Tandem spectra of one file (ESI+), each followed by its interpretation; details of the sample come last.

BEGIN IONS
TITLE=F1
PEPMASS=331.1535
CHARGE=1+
91.054 22 C7H7+
119.049 14 C8H7O+
137.060 57 C8H9O2+
149.060 23 C9H9O2+
151.075 100 C9H11O2+
154.062 9
157.065 12 C11H9O+
163.075 26 C10H11O2+
189.091 36 C12H13O2+
195.081 16 C14H11O+
221.061 9
221.096 9 C16H13O+
223.075 16
227.107 57 C15H15O2+
253.086 17 C16H13O3+ loss of C3H10O2
253.122 17 C17H17O2+ loss of C2H6O3
255.101 37 C16H15O3+ loss of C3H8O2
285.112 18 C17H17O4+ loss of C2H6O
END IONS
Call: Likely formula C19H22O5 ([M+H]+, ion C19H23O5+). RT = 9.6 min

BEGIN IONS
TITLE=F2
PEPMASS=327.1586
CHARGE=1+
67.054 3
75.026 19
81.070 6 C6H9+
95.085 4
97.065 3
98.984 61
121.065 4
123.080 5 C8H11O+
125.096 4
131.049 6 C9H7O+
133.065 28 C9H9O+
135.080 6 C9H11O+
137.060 100 C8H9O2+
145.065 5 C10H9O+
151.076 13 C9H11O2+
153.070 4 C12H9+
163.075 52 C10H11O2+
291.196 4
END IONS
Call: The ion is C20H23O4+. RT = 9.6 min.
Candidates, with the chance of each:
- Secoisolariciresinol, COc1cc(CC(CO)C(CO)Cc2ccc(O)c(OC)c2)ccc1O as [M+H-2H2O]+: 0.30
- CC=Cc1cc(OC)c2c(c1)C(C)C(c1ccc(O)c(OC)c1)O2 as [M+H]+: 0.05
- something else: 0.65

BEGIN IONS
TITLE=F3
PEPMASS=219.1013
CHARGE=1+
89.060 5
129.070 7 C10H9+ loss of C3H6O3
131.085 22 C10H11+ loss of C3H4O3
141.069 11 C11H9+ loss of C2H6O3
157.064 10 C11H9O+ loss of C2H6O2
158.072 4
159.080 22 C11H11O+ loss of C2H4O2
169.064 10 C12H9O+ loss of CH6O2
170.071 4
174.067 29 C11H10O2+•
175.074 11 C11H11O2+ loss of C2H4O
186.067 7
189.091 100 C12H13O2+ loss of CH2O
190.094 6
191.106 7 C12H15O2+ loss of CO
201.091 37 C13H13O2+ loss of H2O
202.093 3
219.101 74 precursor
END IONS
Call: The ion is C13H15O3+. RT = 9.6 min

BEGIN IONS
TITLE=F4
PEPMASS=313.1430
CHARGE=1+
91.054 100 C7H7+
92.057 4
137.060 7 C8H9O2+
149.023 45 C8H5O3+
151.075 15 C9H11O2+
189.091 9 C12H13O2+
END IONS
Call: Benzyl butyl phthalate, CCCCOC(=O)c1ccccc1C(=O)OCc1ccccc1 or a close isomer (C19H20O4, [M+H]+). RT = 9.6 min.
Candidates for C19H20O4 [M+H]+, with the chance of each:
- Benzyl butyl phthalate, CCCCOC(=O)c1ccccc1C(=O)OCc1ccccc1: 0.47
- something else: 0.53

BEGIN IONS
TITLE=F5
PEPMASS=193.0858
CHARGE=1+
59.049 29 C3H7O+
85.950 3
87.044 4 C4H7O2+
105.070 17 C8H9+ loss of C3H4O3
107.960 19
111.968 8
115.054 28 C9H7+ loss of C2H6O3
133.029 4 C8H5O2+ loss of C3H8O
133.065 29 C9H9O+ loss of C2H4O2
135.044 6 C8H7O2+ loss of C3H6O
143.049 32 C10H7O+ loss of CH6O2
147.081 6 C10H11O+ loss of CH2O2
147.117 4
151.949 5
161.060 46 C10H9O2+ loss of CH4O
175.075 60 C11H11O2+ loss of H2O
176.078 4
193.086 100 precursor
END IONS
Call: The ion is C11H13O3+. RT = 9.6 min

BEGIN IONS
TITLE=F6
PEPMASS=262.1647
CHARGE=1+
67.054 9 C5H7+
93.070 4
109.101 11 C8H13+
111.044 20 C6H7O2+
135.117 9 C10H15+
145.101 8 C11H13+
147.117 9 C11H15+
149.095 3
153.127 9 C10H17O+
163.111 47 C11H15O+ loss of CH9NO4
173.096 10 C12H13O+ loss of H11NO4
181.122 53 C11H17O2+ loss of CH7NO3
185.054 7
191.106 100 C12H15O2+ loss of H9NO3
192.110 8
194.060 11
209.117 54 C12H17O3+ loss of 2 H2O + NH3
227.127 21 C12H19O4+ loss of H2O + NH3
END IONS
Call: Likely formula C12H20O5 ([M+NH4]+, ion C12H24NO5+). RT = 9.6 min.
Candidates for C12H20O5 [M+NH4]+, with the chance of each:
- 4-Oxododecanedioic acid, O=C(O)CCCCCCCC(=O)CCC(=O)O: 0.30
- 6-Oxododecanedioic acid, O=C(O)CCCCCC(=O)CCCCC(=O)O: 0.04
- something else: 0.66

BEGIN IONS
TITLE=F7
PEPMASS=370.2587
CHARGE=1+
109.101 10 C8H13+
111.044 6 C6H7O2+
123.117 12 C9H15+
145.101 11 C11H13+
167.070 19 C9H11O3+
197.133 15 C15H17+
201.164 17 C15H21+
209.117 100 C12H17O3+
211.148 50
213.163 21
231.173 16
253.195 47 C19H25+
257.154 13 C17H21O2+
259.169 10 C17H23O2+
271.205 53 C19H27O+ loss of CH9NO4
277.179 55 C17H25O3+ loss of C3H11NO2
299.200 37 C20H27O2+ loss of H9NO3
317.211 52 C20H29O3+ loss of 2 H2O + NH3
END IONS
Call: Likely formula C20H32O5 ([M+NH4]+, ion C20H36NO5+). RT = 9.6 min

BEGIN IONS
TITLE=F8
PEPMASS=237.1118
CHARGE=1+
57.070 4
89.060 15 C4H9O2+
129.070 4
131.085 14 C10H11+
141.069 4 C11H9+ loss of C2H8O4
154.967 11
157.065 8 C11H9O+ loss of C2H8O3
159.080 22 C11H11O+ loss of C2H6O3
163.075 4
174.068 18 C11H10O2+•
175.075 16 C11H11O2+ loss of C2H6O2
177.091 7 C11H13O2+ loss of C2H4O2
187.075 4 C12H11O2+ loss of CH6O2
189.091 95 C12H13O2+ loss of CH4O2
190.094 4
201.090 26 C13H13O2+ loss of 2 H2O
219.101 100 C13H15O3+ loss of H2O
220.105 9
END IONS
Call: Likely formula C13H16O4 ([M+H]+, ion C13H17O4+). RT = 9.6 min.
Candidates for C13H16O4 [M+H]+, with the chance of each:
- COc1cc(C2OCC3COCC32)ccc1O: 0.18
- COc1cc(C23COCC2COC3)ccc1O: 0.14
- something else: 0.68

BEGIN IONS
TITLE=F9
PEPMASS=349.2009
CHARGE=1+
109.101 31 C8H13+
137.060 42 C8H9O2+
151.040 7 C8H7O3+
151.075 11 C9H11O2+
159.081 6 C11H11O+
161.060 11 C10H9O2+
167.070 39 C9H11O3+
177.091 9 C11H13O2+
181.050 6 C9H9O4+
203.106 9 C13H15O2+
223.075 10
245.155 7
255.102 26
259.096 7
267.174 10 C19H23O+ loss of CH6O4
285.185 100 C19H25O2+ loss of CH2O2 + H2O
303.196 33 C19H27O3+ loss of CH2O2
331.191 23 C20H27O4+ loss of H2O
END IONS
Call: Likely formula C20H28O5 ([M+H]+, ion C20H29O5+). RT = 9.7 min

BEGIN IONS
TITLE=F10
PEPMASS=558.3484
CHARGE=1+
89.060 11 C4H9O2+
133.086 4 C6H13O3+
137.059 13 C8H9O2+
215.128 100 C11H19O4+
216.131 5
259.154 14 C13H23O5+
303.179 6 C15H27O6+
END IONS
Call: Likely formula C25H48O12 ([M+NH4]+, ion C25H52NO12+). RT = 9.7 min.
Candidates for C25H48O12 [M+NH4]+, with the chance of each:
- O=C(O)CCCCCCCC(=O)OCCOCCOCCOCCOCCOCCOCCOCCO (in silico): 0.13
- O=C(CCCCCCCC(=O)OCCOCCOCCOCCO)OCCOCCOCCOCCO (in silico): 0.09
- something else: 0.78

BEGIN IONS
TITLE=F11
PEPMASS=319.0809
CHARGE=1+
93.070 3
137.059 8 C8H9O2+
147.044 9 C9H7O2+
157.049 3
183.044 27 C12H7O2+
186.222 16
187.075 9 C12H11O2+
197.060 3
200.047 4
214.062 8
215.070 100 C13H11O3+
216.074 3
243.138 3
258.052 9
259.061 7 C14H11O5+ loss of C2H4O2
273.075 53 C15H13O5+ loss of CH2O2
274.079 3
301.069 7 C16H13O6+ loss of H2O
END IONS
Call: Likely formula C16H14O7 ([M+H]+, ion C16H15O7+). RT = 9.7 min.
Candidates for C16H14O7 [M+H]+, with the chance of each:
- COc1cc(C=O)cc(-c2cc(C(=O)O)cc(OC)c2O)c1O (in silico): 0.11
- something else: 0.89

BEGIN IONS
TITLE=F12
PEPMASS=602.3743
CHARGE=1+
89.059 12 C4H9O2+
133.086 6 C6H13O3+
137.060 5 C8H9O2+
215.128 100 C11H19O4+
216.131 4
259.154 15 C13H23O5+
303.180 6 C15H27O6+
END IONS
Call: Likely formula C27H52O13 ([M+NH4]+, ion C27H56NO13+). RT = 9.7 min.
Candidates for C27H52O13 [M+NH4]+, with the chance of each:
- O=C(O)CCCCCCCC(=O)OCCOCCOCCOCCOCCOCCOCCOCCOCCO (in silico): 0.15
- O=C(CCCCCCCC(=O)OCCOCCOCCOCCOCCO)OCCOCCOCCOCCO (in silico): 0.07
- something else: 0.78

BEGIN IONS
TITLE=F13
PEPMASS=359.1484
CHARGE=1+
75.026 31
117.073 4
131.049 8 C9H7O+
137.059 54 C8H9O2+
147.044 8 C9H7O2+
149.060 11 C9H9O2+
151.039 100 C8H7O3+
151.075 12 C9H11O2+
157.065 9 C11H9O+
163.075 12 C10H11O2+
179.070 5 C10H11O3+
187.074 7 C12H11O2+
189.091 39 C12H13O2+
191.071 9 C11H11O3+
215.070 8 C13H11O3+
273.077 5
291.101 4 C19H15O3+ loss of CH8O3
341.137 31 C20H21O5+ loss of H2O
END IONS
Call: Likely formula C20H22O6 ([M+H]+, ion C20H23O6+). RT = 9.7 min.
Candidates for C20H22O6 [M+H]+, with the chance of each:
- COc1cc(C(=O)C2COC(c3ccc(O)c(OC)c3)C2C)ccc1O: 0.04
- COc1cc(CC2COCC2C(=O)c2ccc(O)c(OC)c2)ccc1O: 0.04
- pinoresinol, COc1cc(C2OCC3C(c4ccc(O)c(OC)c4)OCC23)ccc1O: 0.03
- something else: 0.89

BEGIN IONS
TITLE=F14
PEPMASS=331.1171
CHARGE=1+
91.054 20 C7H7+
137.060 58 C8H9O2+
149.023 9 C8H5O3+
149.060 26 C9H9O2+
151.075 23 C9H11O2+
161.059 39 C10H9O2+
189.091 9 C12H13O2+
213.091 9 C14H13O2+
221.059 30 C15H9O2+
225.091 48 C15H13O2+
227.106 9 C15H15O2+
241.085 10 C15H13O3+ loss of C3H6O3
253.085 100 C16H13O3+ loss of C2H6O3
254.091 13
255.100 11 C16H15O3+ loss of C2H4O3
267.175 9
284.103 9
285.111 24 C17H17O4+ loss of CH2O2
END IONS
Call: Likely formula C18H18O6 ([M+H]+, ion C18H19O6+). RT = 9.7 min.
Candidates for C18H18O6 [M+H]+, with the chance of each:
- Ficusal, COc1cc(C2Oc3c(OC)cc(C=O)cc3C2CO)ccc1O: 0.34
- COc1cc(O)cc(C2Oc3c(OC)cc(C=O)cc3C2CO)c1: 0.05
- 3,4-bis(4-hydroxy-3-methoxyphenyl)oxolan-2-one, COc1cc(C2COC(=O)C2c2ccc(O)c(OC)c2)ccc1O: 0.05
- something else: 0.56

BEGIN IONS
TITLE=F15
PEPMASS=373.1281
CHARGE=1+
105.033 28 C7H5O+
107.049 75 C7H7O+
131.049 9 C9H7O+
137.060 100 C8H9O2+
149.060 13 C9H9O2+
151.039 78 C8H7O3+
161.060 26 C10H9O2+
163.076 10 C10H11O2+
175.076 27 C11H11O2+
177.055 37 C10H9O3+
178.062 34 C10H10O3+•
203.071 13 C12H11O3+
219.065 10 C12H11O4+
231.067 9
253.085 24 C16H13O3+
277.086 32 C18H13O3+ loss of C2H8O4
285.113 55 C17H17O4+ loss of C3H4O3
309.109 9
END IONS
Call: Likely formula C20H20O7 ([M+H]+, ion C20H21O7+). RT = 9.8 min.
Candidates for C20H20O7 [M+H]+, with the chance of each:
- COc1cc(C2OC(=O)C3C(c4ccc(O)c(OC)c4)OCC23)ccc1O: 0.41
- COc1cc(C2OC(c3ccc(O)c(OC)c3)C3C(=O)OCC23)ccc1O: 0.05
- COc1cc(C(O)C2C(O)=CC(=O)C2c2ccc(O)c(OC)c2)ccc1O: 0.04
- something else: 0.50

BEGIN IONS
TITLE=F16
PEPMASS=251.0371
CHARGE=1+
59.049 10
93.033 12 C6H5O+
109.028 22 C6H5O2+
111.044 12 C6H7O2+
120.057 12
121.039 19
145.064 4
146.073 3
149.023 27
156.995 100 C6H5O3S+ loss of C6H6O
160.052 14
161.096 4
162.100 12
187.077 3
199.075 11
205.050 3
217.087 4
251.036 41 precursor
END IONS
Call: Level 3: C12H10O4S | [M+H]+ | Bisphenol S or isomer | c1cc(O)ccc1S(=O)(=O)c1ccc(O)cc1. RT = 9.8 min

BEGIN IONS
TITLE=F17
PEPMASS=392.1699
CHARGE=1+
129.070 2 C10H9+
131.049 5 C9H7O+
137.060 100 C8H9O2+
138.062 4
149.023 28
149.060 4 C9H9O2+
157.065 6 C11H9O+
165.055 11
167.070 4
174.068 5
175.075 11 C11H11O2+
189.091 22 C12H13O2+
215.070 4
233.081 13 C13H13O4+
279.100 4 C18H15O3+
311.127 9 C19H19O4+ loss of CH7NO3
END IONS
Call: Formula C20H22O7, ion [M+NH4]+. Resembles Nortrachelogenin (c1c(CC2COC(=O)C2(O)Cc2ccc(O)c(OC)c2)ccc(O)c1OC) but not peak for peak; possibly an isomer. RT = 9.8 min

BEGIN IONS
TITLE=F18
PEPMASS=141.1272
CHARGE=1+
60.045 40
67.054 20 C5H7+ loss of C4H10O
71.049 43 C4H7O+ loss of C5H10
71.086 42 C5H11+ loss of C4H6O
81.033 5
81.070 42 C6H9+ loss of C3H8O
83.085 5 C6H11+ loss of C3H6O
95.085 46 C7H11+ loss of C2H6O
97.065 7 C6H9O+ loss of C3H8
98.961 6
100.042 5
100.956 8
101.055 7
105.053 5
123.080 9
123.117 5 C9H15+ loss of H2O
127.018 6
141.127 100 precursor
END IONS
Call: Likely formula C9H16O ([M+H]+, ion C9H17O+). RT = 9.8 min

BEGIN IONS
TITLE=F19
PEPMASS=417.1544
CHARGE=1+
107.049 13 C7H7O+
131.049 19 C9H7O+
133.065 4
137.060 33 C8H9O2+
145.065 4 C10H9O+
148.051 5
151.075 4 C9H11O2+
153.054 4 C8H9O3+
161.060 17 C10H9O2+
163.075 14 C10H11O2+
167.070 100 C9H11O3+
173.059 22 C11H9O2+
175.075 6 C11H11O2+
181.049 100 C9H9O4+
191.070 75 C11H11O3+
217.086 5 C13H13O3+
233.081 5 C13H13O4+
235.097 4
END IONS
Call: The ion is C22H25O8+. RT = 9.8 min

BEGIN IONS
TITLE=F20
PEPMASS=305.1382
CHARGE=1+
69.070 17 C5H9+
75.026 5
111.117 10 C8H15+
137.060 7 C8H9O2+
151.039 100 C8H7O3+
152.042 5
153.054 5 C8H9O3+
177.054 48 C10H9O3+
181.050 17 C9H9O4+
189.054 5 C11H9O3+
203.070 5 C12H11O3+
216.073 4
259.133 13 C16H19O3+ loss of CH2O2
262.083 5
286.219 20
287.129 6 C17H19O4+ loss of H2O
287.223 6
305.138 59 precursor
END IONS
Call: Likely formula C17H20O5 ([M+H]+, ion C17H21O5+). RT = 9.8 min

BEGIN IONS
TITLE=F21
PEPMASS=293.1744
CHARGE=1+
95.086 12 C7H11+
107.049 12 C7H7O+
107.085 10 C8H11+
109.101 10 C8H13+
115.039 12 C5H7O3+
147.081 9 C10H11O+
156.995 14
157.050 52 C7H9O4+
159.117 9 C12H15+
171.117 11 C13H15+
173.096 11 C12H13O+
201.164 23 C15H21+ loss of C2H4O4
211.148 27 C16H19+ loss of CH6O4
219.174 14 C15H23O+ loss of C2H2O3
229.159 86 C16H21O+ loss of CH2O2 + H2O
247.169 100 C16H23O2+ loss of CH2O2
251.037 13
275.164 20 C17H23O3+ loss of H2O
END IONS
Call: The ion is C17H25O4+. RT = 9.8 min

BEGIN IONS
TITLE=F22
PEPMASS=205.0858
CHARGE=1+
57.070 8 C4H9+
81.070 6 C6H9+
87.044 4 C4H7O2+
105.033 5 C7H5O+
117.070 44 C9H9+ loss of C3H4O3
122.104 4
123.117 8
127.054 7 C10H7+ loss of C2H6O3
131.086 5 C10H11+ loss of C2H2O3
140.115 6
145.065 100 C10H9O+ loss of C2H4O2
146.068 5
149.023 83 C8H5O3+ loss of C4H8
155.061 4
159.117 4
173.060 57 C11H9O2+ loss of CH4O
187.075 4
205.086 32 precursor
END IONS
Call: The ion is C12H13O3+. RT = 9.8 min

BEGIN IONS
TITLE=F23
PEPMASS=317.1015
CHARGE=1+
105.070 6 C8H9+
107.049 19 C7H7O+
109.101 5
133.065 7 C9H9O+
145.101 6 C11H13+
147.080 5 C10H11O+
149.096 6 C10H13O+
183.044 30 C12H7O2+
197.132 6
209.117 6
211.149 5
215.070 100 C13H11O3+
216.074 8
247.096 27 C14H15O4+ loss of C3H2O2
253.195 13
271.205 14
275.091 11 C15H15O5+ loss of C2H2O
299.091 15 C17H15O5+ loss of H2O
END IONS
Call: Likely formula C17H16O6 ([M+H]+, ion C17H17O6+). RT = 9.9 min

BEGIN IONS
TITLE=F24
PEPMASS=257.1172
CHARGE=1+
81.070 8 C6H9+
87.896 5
91.054 12 C7H7+
93.070 7 C7H9+
95.085 13 C7H11+
95.873 5
97.065 6 C6H9O+
105.033 26 C7H5O+
109.100 5 C8H13+
123.116 6
133.101 8 C10H13+
160.180 6
163.076 24 C10H11O2+ loss of C6H6O
213.090 87 C14H13O2+ loss of C2H4O
228.117 7
246.116 7
257.117 100 precursor
END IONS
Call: The ion is C16H17O3+. RT = 9.9 min

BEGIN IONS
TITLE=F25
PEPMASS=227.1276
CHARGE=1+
79.054 16 C6H7+
81.070 13 C6H9+
93.070 22 C7H9+
95.086 30 C7H11+
99.969 19
107.086 25 C8H11+
121.101 18 C9H13+
135.117 70 C10H15+ loss of C2H4O4
145.101 45 C11H13+ loss of CH6O4
145.930 20
149.060 20 C9H9O2+ loss of C3H10O2
163.112 100 C11H15O+ loss of CH2O2 + H2O
163.940 14
167.070 65 C9H11O3+ loss of C3H8O
177.055 23
186.221 49
209.117 42 C12H17O3+ loss of H2O
227.127 34 precursor
END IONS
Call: Likely formula C12H18O4 ([M+H]+, ion C12H19O4+). RT = 9.9 min

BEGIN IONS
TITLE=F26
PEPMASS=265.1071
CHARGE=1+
81.070 4 C6H9+
105.005 3
105.070 4 C8H9+
117.070 20 C9H9+
127.054 4
129.069 4
145.065 99 C10H9O+
146.068 4
159.080 7 C11H11O+
173.059 100 C11H9O2+ loss of C3H8O3
174.064 6
177.091 18 C11H13O2+ loss of C3H4O3
187.076 5 C12H11O2+ loss of C2H6O3
190.062 46 C11H10O3+•
203.071 7 C12H11O3+ loss of C2H6O2
205.086 58 C12H13O3+ loss of C2H4O2
217.086 69 C13H13O3+ loss of CH4O2
218.087 4
END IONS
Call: The ion is C14H17O5+. RT = 9.9 min

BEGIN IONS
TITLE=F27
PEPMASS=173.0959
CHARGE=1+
67.054 16 C5H7+
71.049 5 C4H7O+
83.049 3
85.028 5
91.054 5 C7H7+ loss of C5H6O
93.070 8 C7H9+ loss of C5H4O
95.049 2
95.085 30
105.033 100 C7H5O+ loss of C5H8
106.037 4
109.101 26
119.086 9 C9H11+ loss of C3H2O
130.159 5
132.003 14
137.096 12
155.070 2
155.107 11
173.096 6 precursor
END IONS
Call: Ion formula probably C12H13O+. RT = 9.9 min

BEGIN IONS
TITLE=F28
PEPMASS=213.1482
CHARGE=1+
67.054 61 C5H7+
79.054 41 C6H7+
81.033 21 C5H5O+
81.070 100 C6H9+
83.086 25 C6H11+
91.054 29 C7H7+
93.070 75 C7H9+
95.086 37 C7H11+
97.065 17 C6H9O+
107.085 41 C8H11+
109.101 18 C8H13+
117.070 18 C9H9+ loss of C3H12O3
121.101 21 C9H13+ loss of C3H8O3
131.086 17 C10H11+ loss of C2H10O3
133.101 37 C10H13+ loss of C2H8O3
135.117 31 C10H15+ loss of C2H6O3
149.132 54 C11H17+ loss of CH2O2 + H2O
159.117 33 C12H15+ loss of 3 H2O
END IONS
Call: The ion is C12H21O3+. RT = 10.0 min

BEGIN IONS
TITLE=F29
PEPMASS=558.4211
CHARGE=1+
57.034 6 C3H5O+
59.049 100 C3H7O+
89.060 2
115.075 5 C6H11O2+
117.091 12 C6H13O2+
137.060 12 C8H9O2+
167.070 4 C9H11O3+
END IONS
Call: C27H56O10, seen as [M+NH4]+; assigned to PPG (9), CC(O)COC(C)COC(C)COC(C)COC(C)COC(C)COC(C)COC(C)COC(C)CO. RT = 10.0 min.
Candidates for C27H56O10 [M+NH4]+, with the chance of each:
- PPG (9), CC(O)COC(C)COC(C)COC(C)COC(C)COC(C)COC(C)COC(C)COC(C)CO: 0.94
- something else: 0.06

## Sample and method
Listed for the study as a whole: Aspergillaceae sp., Meruliaceae sp.
Mass spectrometer: Q Exactive Plus
Preparation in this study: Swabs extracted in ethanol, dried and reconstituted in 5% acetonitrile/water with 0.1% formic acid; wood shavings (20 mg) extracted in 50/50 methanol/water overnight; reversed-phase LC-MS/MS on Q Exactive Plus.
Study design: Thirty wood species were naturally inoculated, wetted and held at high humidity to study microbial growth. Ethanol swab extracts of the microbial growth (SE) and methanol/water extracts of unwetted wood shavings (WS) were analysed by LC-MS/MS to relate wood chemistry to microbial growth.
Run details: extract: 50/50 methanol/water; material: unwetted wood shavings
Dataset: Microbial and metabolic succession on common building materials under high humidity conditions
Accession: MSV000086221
